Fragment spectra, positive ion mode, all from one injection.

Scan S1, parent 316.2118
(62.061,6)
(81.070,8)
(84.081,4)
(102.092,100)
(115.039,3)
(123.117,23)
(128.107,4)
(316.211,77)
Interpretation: C16H30NO5+; most likely C16H29NO5 as [M+H]+. No structure assigned. Class: Fatty Acyls. It comes off at 1.1 min.
Peaks: 316.211 = C16H30NO5+ precursor; 123.117 = C9H15+ (C7H15NO5 lost); 102.092 = C5H12NO+; 84.081 = C5H10N+; 81.070 = C6H9+; 62.061 = C2H8NO+
Possible structures for C16H29NO5 [M+H]+ (probability): COC(=O)CCC(=O)OCCN1C(C)(C)CC(O)CC1(C)C, p=0.11; CC1(C)CC(OC(=O)CCCC(=O)O)CC(C)(C)N1CCO (in silico), p=0.03; COC(=O)CCC(=O)OC1CC(C)(C)N(CCO)C(C)(C)C1 (in silico), p=0.03; none of these, p=0.83

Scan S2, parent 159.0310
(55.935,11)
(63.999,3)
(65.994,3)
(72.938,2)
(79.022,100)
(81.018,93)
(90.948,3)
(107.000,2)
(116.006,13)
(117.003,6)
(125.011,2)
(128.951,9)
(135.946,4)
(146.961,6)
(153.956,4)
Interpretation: Unknown. It comes off at 1.1 min.

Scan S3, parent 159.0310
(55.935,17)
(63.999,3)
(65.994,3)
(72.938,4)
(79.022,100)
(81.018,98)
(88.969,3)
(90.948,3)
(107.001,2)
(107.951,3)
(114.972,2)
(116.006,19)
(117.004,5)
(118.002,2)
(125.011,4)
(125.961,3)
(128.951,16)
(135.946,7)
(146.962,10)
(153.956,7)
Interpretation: No confident match or formula. It comes off at 1.2 min.

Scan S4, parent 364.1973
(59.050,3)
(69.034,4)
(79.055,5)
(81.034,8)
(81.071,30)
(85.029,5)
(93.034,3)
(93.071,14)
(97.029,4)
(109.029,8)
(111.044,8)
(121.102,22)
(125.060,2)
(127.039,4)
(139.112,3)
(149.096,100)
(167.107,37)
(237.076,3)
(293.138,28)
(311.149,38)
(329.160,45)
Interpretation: C16H30NO8+; most likely C16H26O8 as [M+NH4]+. No structure assigned. It comes off at 1.2 min.
Peaks: 329.160 = C16H25O7+ (H2O + NH3 lost); 311.149 = C16H23O6+ (2 H2O + NH3 lost); 293.138 = C16H21O5+ (H9NO3 lost); 167.107 = C10H15O2+ (C6H15NO6 lost); 149.096 = C10H13O+; 127.039 = C6H7O3+; 121.102 = C9H13+; 111.044 = C6H7O2+; 109.029 = C6H5O2+; 93.071 = C7H9+; 85.029 = C4H5O2+; 81.071 = C6H9+; 81.034 = C5H5O+; 79.055 = C6H7+
Possible structures for C16H26O8 [M+NH4]+ (probability): Eucalmaidin a, CC(C)(O)C1CC=C(C(=O)OCC2OC(O)C(O)C(O)C2O)CC1, p=0.44; CC(C)(O)C1CC=C(C(=O)OCC(O)C(O)C(O)C(O)C=O)CC1, p=0.11; CC1(C)CC(=O)C=C(COCC2OC(O)C(O)C(O)C2O)C1CO, p=0.05; none of these, p=0.40

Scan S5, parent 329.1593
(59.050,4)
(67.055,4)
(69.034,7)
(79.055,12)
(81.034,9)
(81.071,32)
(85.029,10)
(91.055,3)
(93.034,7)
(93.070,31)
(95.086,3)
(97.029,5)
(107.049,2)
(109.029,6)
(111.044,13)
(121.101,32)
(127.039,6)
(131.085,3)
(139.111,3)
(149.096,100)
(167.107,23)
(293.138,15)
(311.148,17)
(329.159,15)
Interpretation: Composition C16H25O7+; not identified further. It comes off at 1.3 min.
Peaks: 329.159 = C16H25O7+ precursor; 311.148 = C16H23O6+ (H2O lost); 293.138 = C16H21O5+ (2 H2O lost); 167.107 = C10H15O2+ (C6H10O5 lost); 149.096 = C10H13O+ (C6H12O6 lost); 127.039 = C6H7O3+; 121.101 = C9H13+; 111.044 = C6H7O2+; 109.029 = C6H5O2+; 97.029 = C5H5O2+; 93.070 = C7H9+; 93.034 = C6H5O+; 85.029 = C4H5O2+; 81.071 = C6H9+; 81.034 = C5H5O+; 79.055 = C6H7+; 69.034 = C4H5O+; 59.050 = C3H7O+

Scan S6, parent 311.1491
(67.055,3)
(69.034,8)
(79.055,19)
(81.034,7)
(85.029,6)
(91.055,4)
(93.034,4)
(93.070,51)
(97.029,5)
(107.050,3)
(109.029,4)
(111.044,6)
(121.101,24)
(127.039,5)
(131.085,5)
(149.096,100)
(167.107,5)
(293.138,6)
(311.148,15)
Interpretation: Composition C16H23O6+; not identified further. Co-elutes with S5, which gives this ion as a fragment: possibly formed in the source. It comes off at 1.3 min.
Peaks: 311.148 = C16H23O6+ precursor; 293.138 = C16H21O5+ (H2O lost); 167.107 = C10H15O2+ (C6H8O4 lost); 149.096 = C10H13O+ (C6H10O5 lost); 131.085 = C10H11+ (C6H12O6 lost); 127.039 = C6H7O3+ (C10H16O3 lost); 121.101 = C9H13+ (C7H10O6 lost); 111.044 = C6H7O2+; 109.029 = C6H5O2+; 97.029 = C5H5O2+; 93.070 = C7H9+; 93.034 = C6H5O+; 85.029 = C4H5O2+; 81.034 = C5H5O+; 79.055 = C6H7+; 69.034 = C4H5O+

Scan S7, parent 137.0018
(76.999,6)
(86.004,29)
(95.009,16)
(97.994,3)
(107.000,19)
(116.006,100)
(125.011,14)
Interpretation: Unassigned. It comes off at 1.4 min.

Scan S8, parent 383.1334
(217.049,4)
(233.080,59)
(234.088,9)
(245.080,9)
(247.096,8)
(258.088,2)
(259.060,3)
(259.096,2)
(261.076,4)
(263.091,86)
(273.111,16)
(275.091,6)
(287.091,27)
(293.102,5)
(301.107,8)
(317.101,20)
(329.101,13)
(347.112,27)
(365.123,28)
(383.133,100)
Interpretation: C18H23O9+; most likely C18H22O9 as [M+H]+. No structure assigned. It comes off at 1.5 min.
Peaks: 383.133 = C18H23O9+ precursor; 365.123 = C18H21O8+ (H2O lost); 347.112 = C18H19O7+ (2 H2O lost); 329.101 = C18H17O6+ (3 H2O lost); 317.101 = C17H17O6+ (CH6O3 lost); 301.107 = C17H17O5+ (CH6O4 lost); 293.102 = C15H17O6+ (C3H6O3 lost); 287.091 = C16H15O5+ (C2H8O4 lost); 275.091 = C15H15O5+ (C3H8O4 lost); 273.111 = C16H17O4+ (C2H6O5 lost); 263.091 = C14H15O5+ (C4H8O4 lost); 261.076 = C14H13O5+ (C4H10O4 lost); 247.096 = C14H15O4+ (C4H8O5 lost); 245.080 = C14H13O4+ (C4H10O5 lost); 234.088 = C13H14O4+•; 233.080 = C13H13O4+ (C5H10O5 lost); 217.049 = C12H9O4+ (C6H14O5 lost)
Possible structures for C18H22O9 [M+H]+ (probability): CC(C)c1cc(=O)c2c(O)cc(O)c(C3OC(CO)C(O)C(O)C3O)c2o1, p=0.10; none of these, p=0.90

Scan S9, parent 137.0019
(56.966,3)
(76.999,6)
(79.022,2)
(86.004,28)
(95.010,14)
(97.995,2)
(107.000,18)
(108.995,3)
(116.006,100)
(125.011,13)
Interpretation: Unknown. It comes off at 1.5 min.

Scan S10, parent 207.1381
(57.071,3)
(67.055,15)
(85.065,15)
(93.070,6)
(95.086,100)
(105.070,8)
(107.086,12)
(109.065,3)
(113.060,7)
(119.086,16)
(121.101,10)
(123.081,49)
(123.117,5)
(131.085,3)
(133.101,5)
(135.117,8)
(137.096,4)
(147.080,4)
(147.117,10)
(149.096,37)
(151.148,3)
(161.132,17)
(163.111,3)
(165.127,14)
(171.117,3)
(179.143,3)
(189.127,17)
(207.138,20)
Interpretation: Composition C13H19O2+; not identified further. It comes off at 1.5 min.
Peaks: 207.138 = C13H19O2+ precursor; 189.127 = C13H17O+ (H2O lost); 165.127 = C11H17O+ (C2H2O lost); 161.132 = C12H17+ (CH2O2 lost); 149.096 = C10H13O+ (C3H6O lost); 147.117 = C11H15+ (C2H4O2 lost); 135.117 = C10H15+ (C3H4O2 lost); 133.101 = C10H13+ (C3H6O2 lost); 123.117 = C9H15+ (C4H4O2 lost); 123.081 = C8H11O+ (C5H8O lost); 121.101 = C9H13+ (C4H6O2 lost); 119.086 = C9H11+ (C4H8O2 lost); 113.060 = C6H9O2+ (C7H10 lost); 107.086 = C8H11+ (C5H8O2 lost); 105.070 = C8H9+ (C5H10O2 lost); 95.086 = C7H11+ (C6H8O2 lost); 93.070 = C7H9+ (C6H10O2 lost); 85.065 = C5H9O+ (C8H10O lost); 67.055 = C5H7+ (C8H12O2 lost)
Possible structures for C13H18O2 [M+H]+ (probability): 4-Oxo-b-ionone, CC(=O)C=CC1=C(C)C(=O)CCC1(C)C, p=0.08; 3,5,5-trimethyl-4-[(E)-3-oxobut-1-enyl]cyclohex-2-en-1-one, CC(=O)C=CC1C(C)=CC(=O)CC1(C)C, p=0.05; none of these, p=0.87

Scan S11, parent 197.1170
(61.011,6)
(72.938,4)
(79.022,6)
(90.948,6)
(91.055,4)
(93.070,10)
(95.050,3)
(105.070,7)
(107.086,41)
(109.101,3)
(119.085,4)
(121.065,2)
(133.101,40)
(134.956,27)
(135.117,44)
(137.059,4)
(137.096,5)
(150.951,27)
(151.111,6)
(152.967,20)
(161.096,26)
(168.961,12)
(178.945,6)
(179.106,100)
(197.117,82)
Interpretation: C11H16O3, [M+H]+: Loliolide or an isomer (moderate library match). CC1(C)CC(O)CC2(C)OC(=O)C=C12. (Benzofurans). It comes off at 1.6 min.
Peaks: 197.117 = C11H17O3+ precursor; 179.106 = C11H15O2+ (H2O lost); 161.096 = C11H13O+ (2 H2O lost); 151.111 = C10H15O+ (CH2O2 lost); 137.096 = C9H13O+ (C2H4O2 lost); 137.059 = C8H9O2+ (C3H8O lost); 135.117 = C10H15+ (CH2O3 lost); 133.101 = C10H13+ (CH2O2 + H2O lost); 121.065 = C8H9O+ (C3H8O2 lost); 119.085 = C9H11+ (C2H6O3 lost); 109.101 = C8H13+ (C3H4O3 lost); 107.086 = C8H11+ (C3H6O3 lost); 105.070 = C8H9+ (C3H8O3 lost); 95.050 = C6H7O+ (C5H10O2 lost); 93.070 = C7H9+ (C4H8O3 lost); 91.055 = C7H7+ (C4H10O3 lost)

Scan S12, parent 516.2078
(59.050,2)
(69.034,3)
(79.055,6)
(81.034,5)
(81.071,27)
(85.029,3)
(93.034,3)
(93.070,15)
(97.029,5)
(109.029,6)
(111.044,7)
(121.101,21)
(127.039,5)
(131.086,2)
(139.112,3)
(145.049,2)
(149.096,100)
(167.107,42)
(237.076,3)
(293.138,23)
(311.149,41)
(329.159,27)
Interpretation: C23H34NO12+; most likely C23H30O12 as [M+NH4]+. No structure assigned. It comes off at 1.7 min.
Peaks: 329.159 = C16H25O7+ (C7H9NO5 lost); 311.149 = C16H23O6+; 293.138 = C16H21O5+; 167.107 = C10H15O2+; 149.096 = C10H13O+; 127.039 = C6H7O3+; 121.101 = C9H13+; 111.044 = C6H7O2+; 109.029 = C6H5O2+; 97.029 = C5H5O2+; 93.070 = C7H9+; 81.071 = C6H9+; 81.034 = C5H5O+; 79.055 = C6H7+
Possible structures for C23H30O12 [M+NH4]+ (probability): Eucaglobulin, CC(C)(O)C1CC=C(C(=O)OCC2OC(OC(=O)c3cc(O)c(O)c(O)c3)C(O)C(O)C2O)CC1, p=0.26; Eucalmaidin B, CC(C)(O)C1CC=C(C(=O)OCC2OC(Oc3c(O)cc(C(=O)O)cc3O)C(O)C(O)C2O)CC1, p=0.10; cypellocarpin A, CC(C)(O)C1CC=C(C(=O)OCC2OC(Oc3cc(C(=O)O)cc(O)c3O)C(O)C(O)C2O)CC1, p=0.09; none of these, p=0.55

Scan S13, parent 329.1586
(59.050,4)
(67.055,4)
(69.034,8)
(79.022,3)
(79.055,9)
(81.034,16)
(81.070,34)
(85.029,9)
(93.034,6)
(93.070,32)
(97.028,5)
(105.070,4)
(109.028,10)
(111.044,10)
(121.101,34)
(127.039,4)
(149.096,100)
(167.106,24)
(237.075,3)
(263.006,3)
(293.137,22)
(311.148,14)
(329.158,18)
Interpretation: Composition C16H25O7+; not identified further. It comes off at 1.7 min.
Peaks: 329.158 = C16H25O7+ precursor; 311.148 = C16H23O6+ (H2O lost); 167.106 = C10H15O2+ (C6H10O5 lost); 149.096 = C10H13O+ (C6H12O6 lost); 127.039 = C6H7O3+; 121.101 = C9H13+; 111.044 = C6H7O2+; 109.028 = C6H5O2+; 97.028 = C5H5O2+; 93.070 = C7H9+; 93.034 = C6H5O+; 85.029 = C4H5O2+; 81.070 = C6H9+; 81.034 = C5H5O+; 79.055 = C6H7+; 69.034 = C4H5O+

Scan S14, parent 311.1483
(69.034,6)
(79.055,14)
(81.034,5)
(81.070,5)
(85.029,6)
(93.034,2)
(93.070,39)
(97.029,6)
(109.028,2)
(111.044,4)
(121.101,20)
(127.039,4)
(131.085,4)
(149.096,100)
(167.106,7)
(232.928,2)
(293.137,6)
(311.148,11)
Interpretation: Composition C16H23O6+; not identified further. It comes off at 1.7 min.
Peaks: 311.148 = C16H23O6+ precursor; 167.106 = C10H15O2+ (C6H8O4 lost); 149.096 = C10H13O+ (C6H10O5 lost); 131.085 = C10H11+ (C6H12O6 lost); 121.101 = C9H13+ (C7H10O6 lost); 111.044 = C6H7O2+; 97.029 = C5H5O2+; 93.070 = C7H9+; 85.029 = C4H5O2+; 81.070 = C6H9+; 81.034 = C5H5O+; 79.055 = C6H7+; 69.034 = C4H5O+
Possible structures for C16H26O8 [M+H-2H2O]+ (probability): CC(C)(O)C1CC=C(C(=O)OCC(O)C(O)C(O)C(O)C=O)CC1, p=0.09; Eucalmaidin a, CC(C)(O)C1CC=C(C(=O)OCC2OC(O)C(O)C(O)C2O)CC1, p=0.05; none of these, p=0.86

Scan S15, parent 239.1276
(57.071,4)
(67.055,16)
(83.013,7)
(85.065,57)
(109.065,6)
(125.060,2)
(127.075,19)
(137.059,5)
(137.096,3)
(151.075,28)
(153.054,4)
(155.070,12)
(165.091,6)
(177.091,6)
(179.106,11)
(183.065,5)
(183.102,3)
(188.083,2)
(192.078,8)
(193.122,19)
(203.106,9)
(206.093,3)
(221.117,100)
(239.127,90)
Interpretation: C13H19O4+; most likely C13H18O4 as [M+H]+. No structure assigned. It comes off at 2.0 min.
Peaks: 239.127 = C13H19O4+ precursor; 221.117 = C13H17O3+ (H2O lost); 203.106 = C13H15O2+ (2 H2O lost); 193.122 = C12H17O2+ (CH2O2 lost); 183.065 = C9H11O4+ (C4H8 lost); 179.106 = C11H15O2+ (C2H4O2 lost); 177.091 = C11H13O2+ (C2H6O2 lost); 165.091 = C10H13O2+ (C3H6O2 lost); 155.070 = C8H11O3+ (C5H8O lost); 151.075 = C9H11O2+ (C4H8O2 lost); 137.059 = C8H9O2+ (C5H10O2 lost); 127.075 = C7H11O2+ (C6H8O2 lost); 109.065 = C7H9O+ (C6H10O3 lost); 85.065 = C5H9O+ (C8H10O3 lost); 83.013 = C4H3O2+ (C9H16O2 lost); 67.055 = C5H7+ (C8H12O4 lost); 57.071 = C4H9+ (C9H10O4 lost)
Possible structures for C13H18O4 [M+H]+ (probability): CCC(C)C(=O)c1c(O)c(C)c(O)c(C)c1O (in silico), p=0.14; Aspidinol D, CCC(C)C(=O)c1c(O)cc(OC)c(C)c1O, p=0.08; CCC(C)C(=O)c1c(OC)cc(O)c(C)c1O, p=0.03; none of these, p=0.75

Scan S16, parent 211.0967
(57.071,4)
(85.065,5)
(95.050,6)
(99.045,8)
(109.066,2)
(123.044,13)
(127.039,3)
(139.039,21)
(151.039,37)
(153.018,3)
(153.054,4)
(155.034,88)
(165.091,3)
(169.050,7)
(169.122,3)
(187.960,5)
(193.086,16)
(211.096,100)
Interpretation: Formula C11H14O4, ion [M+H]+. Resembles phlorisovalerophenone (CC(C)CC(=O)c1c(O)cc(O)cc1O) but not peak for peak; possibly an isomer. Compound class: Organooxygen compounds. It comes off at 2.1 min.
Peaks: 211.096 = C11H15O4+ precursor; 193.086 = C11H13O3+ (H2O lost); 169.050 = C8H9O4+ (C3H6 lost); 165.091 = C10H13O2+ (CH2O2 lost); 155.034 = C7H7O4+ (C4H8 lost); 153.054 = C8H9O3+ (C3H6O lost); 153.018 = C7H5O4+ (C4H10 lost); 151.039 = C8H7O3+ (C3H8O lost); 139.039 = C7H7O3+ (C4H8O lost); 127.039 = C6H7O3+ (C5H8O lost); 123.044 = C7H7O2+ (C4H8O2 lost); 109.066 = C7H9O+ (C4H6O3 lost); 95.050 = C6H7O+ (C5H8O3 lost)

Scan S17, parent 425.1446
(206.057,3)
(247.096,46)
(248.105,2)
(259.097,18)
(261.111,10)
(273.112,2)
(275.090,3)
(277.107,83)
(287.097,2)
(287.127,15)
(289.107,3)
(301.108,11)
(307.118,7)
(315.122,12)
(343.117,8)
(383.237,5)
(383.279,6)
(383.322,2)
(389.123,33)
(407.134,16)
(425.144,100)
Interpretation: Ion formula probably C20H25O10+. It comes off at 2.1 min.
Peaks: 425.144 = C20H25O10+ precursor; 407.134 = C20H23O9+ (H2O lost); 389.123 = C20H21O8+ (2 H2O lost); 343.117 = C19H19O6+ (CH6O4 lost); 315.122 = C18H19O5+ (C2H6O5 lost); 307.118 = C16H19O6+ (C4H6O4 lost); 301.108 = C17H17O5+ (C3H8O5 lost); 287.127 = C17H19O4+ (C3H6O6 lost); 277.107 = C15H17O5+ (C5H8O5 lost); 259.097 = C15H15O4+ (C5H10O6 lost); 247.096 = C14H15O4+ (C6H10O6 lost)

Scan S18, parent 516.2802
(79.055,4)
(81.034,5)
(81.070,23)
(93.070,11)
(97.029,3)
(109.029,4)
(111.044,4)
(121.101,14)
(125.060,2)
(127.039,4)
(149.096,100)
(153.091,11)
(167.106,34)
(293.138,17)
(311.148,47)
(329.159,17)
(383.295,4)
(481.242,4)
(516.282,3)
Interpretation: C25H42NO10+; most likely C25H38O10 as [M+NH4]+. No structure assigned. It comes off at 2.2 min.
Peaks: 516.282 = C25H42NO10+ precursor; 481.242 = C25H37O9+ (H2O + NH3 lost); 329.159 = C16H25O7+ (C9H17NO3 lost); 311.148 = C16H23O6+; 293.138 = C16H21O5+; 167.106 = C10H15O2+; 153.091 = C9H13O2+; 149.096 = C10H13O+; 121.101 = C9H13+; 111.044 = C6H7O2+; 93.070 = C7H9+; 81.070 = C6H9+; 81.034 = C5H5O+; 79.055 = C6H7+

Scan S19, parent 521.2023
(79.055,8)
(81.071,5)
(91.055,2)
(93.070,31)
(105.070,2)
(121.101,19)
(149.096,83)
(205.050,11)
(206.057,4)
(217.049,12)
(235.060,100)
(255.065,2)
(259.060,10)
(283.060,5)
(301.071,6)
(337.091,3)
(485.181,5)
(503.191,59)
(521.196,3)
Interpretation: C26H33O11+; most likely C26H32O11 as [M+H]+. No structure assigned. It comes off at 2.2 min.
Peaks: 503.191 = C26H31O10+ (H2O lost); 485.181 = C26H29O9+ (2 H2O lost); 301.071 = C16H13O6+; 283.060 = C16H11O5+; 259.060 = C14H11O5+; 235.060 = C12H11O5+; 217.049 = C12H9O4+; 205.050 = C11H9O4+; 149.096 = C10H13O+; 121.101 = C9H13+; 93.070 = C7H9+; 81.071 = C6H9+; 79.055 = C6H7+
Possible structures for C26H32O11 [M+H]+ (probability): Cc1cc(=O)c2c(O)cc(O)c(C3OC(COC(=O)C4=CCC(C(C)(C)O)CC4)C(O)C(O)C3O)c2o1 (in silico), p=0.19; none of these, p=0.81

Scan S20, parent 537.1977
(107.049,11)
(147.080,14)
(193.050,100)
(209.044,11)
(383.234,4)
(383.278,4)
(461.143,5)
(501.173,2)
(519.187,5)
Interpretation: C26H33O12+; most likely C26H32O12 as [M+H]+. No structure assigned. Class: Saccharolipids. It comes off at 2.3 min.
Peaks: 519.187 = C26H31O11+ (H2O lost); 209.044 = C10H9O5+; 193.050 = C10H9O4+; 147.080 = C10H11O+; 107.049 = C7H7O+

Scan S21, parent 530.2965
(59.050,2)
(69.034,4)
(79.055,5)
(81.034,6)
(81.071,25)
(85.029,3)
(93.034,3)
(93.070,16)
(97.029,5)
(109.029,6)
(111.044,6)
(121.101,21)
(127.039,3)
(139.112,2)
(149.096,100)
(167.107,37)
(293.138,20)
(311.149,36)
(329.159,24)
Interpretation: [M+NH4]+ of Cuniloside (C26H40O10); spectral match. C1CC(C(=O)OCC2OC(OC(=O)C3=CCC(C(C)(C)O)CC3)C(O)C(O)C2O)=CCC1C(C)(C)O Isomers are not excluded. It comes off at 2.3 min.
Peaks: 329.159 = C16H25O7+; 311.149 = C16H23O6+; 293.138 = C16H21O5+; 167.107 = C10H15O2+; 149.096 = C10H13O+; 139.112 = C9H15O+; 127.039 = C6H7O3+; 121.101 = C9H13+; 111.044 = C6H7O2+; 109.029 = C6H5O2+; 97.029 = C5H5O2+; 93.070 = C7H9+; 93.034 = C6H5O+; 85.029 = C4H5O2+; 81.071 = C6H9+; 81.034 = C5H5O+; 79.055 = C6H7+; 69.034 = C4H5O+; 59.050 = C3H7O+

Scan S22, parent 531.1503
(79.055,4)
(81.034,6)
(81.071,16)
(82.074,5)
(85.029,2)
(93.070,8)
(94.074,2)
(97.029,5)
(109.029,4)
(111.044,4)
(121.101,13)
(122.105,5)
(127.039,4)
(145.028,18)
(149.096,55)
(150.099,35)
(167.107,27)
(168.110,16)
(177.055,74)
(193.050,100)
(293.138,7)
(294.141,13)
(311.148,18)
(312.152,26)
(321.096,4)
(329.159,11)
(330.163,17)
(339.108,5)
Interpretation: C26H27O12+; most likely C26H26O12 as [M+H]+. No structure assigned. It comes off at 2.4 min.
Peaks: 339.108 = C16H19O8+ (C10H8O4 lost); 330.163 = C23H22O2+•; 312.152 = C23H20O+•; 294.141 = C23H18+•; 293.138 = C16H21O5+; 193.050 = C10H9O4+; 177.055 = C10H9O3+; 167.107 = C10H15O2+; 149.096 = C10H13O+; 145.028 = C9H5O2+; 121.101 = C9H13+; 109.029 = C6H5O2+; 97.029 = C5H5O2+; 93.070 = C7H9+; 81.071 = C6H9+; 81.034 = C5H5O+
Possible structures for C26H26O12 [M+H]+ (probability): COc1cc(C=CC(=O)OCC2OC(Oc3cc4oc(=O)ccc4cc3OC)C(O)C(O)C2O)ccc1O, p=0.17; COc1cc(C=CC(=O)OCC2OC(Oc3cc(O)c4c(=O)cc(C)oc4c3)C(O)C(O)C2O)ccc1O (in silico), p=0.05; none of these, p=0.78

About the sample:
Source: Eucalyptus camaldulensis
Mass spectrometer: Q Exactive
Study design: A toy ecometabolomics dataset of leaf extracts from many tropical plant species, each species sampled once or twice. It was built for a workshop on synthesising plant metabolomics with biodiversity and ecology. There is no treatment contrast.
Material: leaves
Method: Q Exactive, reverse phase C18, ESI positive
Extract: ethyl acetate (100%)
Project: sdiv ecometabolomics toydataset
Keywords: ecometabolomics
